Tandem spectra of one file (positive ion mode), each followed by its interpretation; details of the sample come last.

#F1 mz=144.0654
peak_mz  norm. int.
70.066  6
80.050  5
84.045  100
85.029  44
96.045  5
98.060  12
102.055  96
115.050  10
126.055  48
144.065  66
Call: The ion is C6H10NO3+. Confidence 0.99. Elutes at 2.6 min.

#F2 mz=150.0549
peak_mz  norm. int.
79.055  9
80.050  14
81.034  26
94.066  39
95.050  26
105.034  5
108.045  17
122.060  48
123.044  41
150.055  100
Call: The ion is C8H8NO2+. Confidence 1.00. Elutes at 2.6 min.

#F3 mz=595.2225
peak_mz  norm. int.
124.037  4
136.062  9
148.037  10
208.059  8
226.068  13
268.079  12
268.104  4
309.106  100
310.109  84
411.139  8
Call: No annotation. Elutes at 2.7 min.

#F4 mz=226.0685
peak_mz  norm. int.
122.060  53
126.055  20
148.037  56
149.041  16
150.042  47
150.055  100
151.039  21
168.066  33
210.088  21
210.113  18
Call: The ion is C8H13NNaO5+. This ion alone may not settle the call. Confidence 0.95. Elutes at 2.8 min.

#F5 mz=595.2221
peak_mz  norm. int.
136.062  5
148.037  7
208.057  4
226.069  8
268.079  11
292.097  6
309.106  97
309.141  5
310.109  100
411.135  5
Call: Not annotated. Elutes at 2.8 min.

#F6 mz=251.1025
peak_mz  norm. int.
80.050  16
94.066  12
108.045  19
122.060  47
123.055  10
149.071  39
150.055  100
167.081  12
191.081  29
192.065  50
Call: Peaks explained: 192.065 C10H10NO3+, 150.055 C8H8NO2+, 149.071 C8H9N2O+, 122.060 C7H8NO+. Ion C12H15N2O4+, likely [M+H]+ of C12H14N2O4; structure open. Confidence 0.77. Elutes at 2.8 min.

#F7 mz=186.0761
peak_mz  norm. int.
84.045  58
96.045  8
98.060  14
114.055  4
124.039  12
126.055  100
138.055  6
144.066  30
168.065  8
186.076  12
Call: The ion is C8H12NO4+. Confidence 1.00. Elutes at 2.8 min.

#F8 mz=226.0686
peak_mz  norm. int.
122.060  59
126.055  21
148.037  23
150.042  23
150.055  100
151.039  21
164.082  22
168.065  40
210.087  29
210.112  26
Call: The ion is C8H13NNaO5+. This ion alone may not settle the call. Confidence 0.94. Elutes at 2.8 min.

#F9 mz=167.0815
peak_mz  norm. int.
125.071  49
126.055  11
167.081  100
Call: The ion is C8H11N2O2+. Confidence 1.00. Elutes at 2.9 min.

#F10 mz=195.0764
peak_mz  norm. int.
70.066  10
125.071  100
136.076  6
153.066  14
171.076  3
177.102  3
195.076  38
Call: Assigned ions: 153.066 C7H9N2O2+, 125.071 C6H9N2O+, 70.066 C4H8N+. The ion is C9H11N2O3+. Confidence 1.00. Elutes at 2.9 min.

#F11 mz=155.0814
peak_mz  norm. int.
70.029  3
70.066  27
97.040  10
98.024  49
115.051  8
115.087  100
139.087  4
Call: The ion is C7H11N2O2+. Class: Carboxylic acids and derivatives. Confidence 0.98. Elutes at 2.9 min.

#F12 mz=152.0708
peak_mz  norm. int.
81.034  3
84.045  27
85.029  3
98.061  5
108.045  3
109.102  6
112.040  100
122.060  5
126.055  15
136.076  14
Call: The ion is C8H10NO2+. Confidence 0.99. Elutes at 3.1 min.

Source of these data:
Mass spectrometer: Q Exactive
Study design: Streptomyces species, including clavulanic acid producers, were grown on solid media and extracted with methanol (M) or PBS. Extracts were compared by untargeted LC-MS/MS to link metabolites to biosynthetic gene clusters. Runs include overexpression and knockout strains versus wild type, several media, environmental samples, media controls and blanks.
Medium: YMS
Run type: medium control
Extract: methanol
Data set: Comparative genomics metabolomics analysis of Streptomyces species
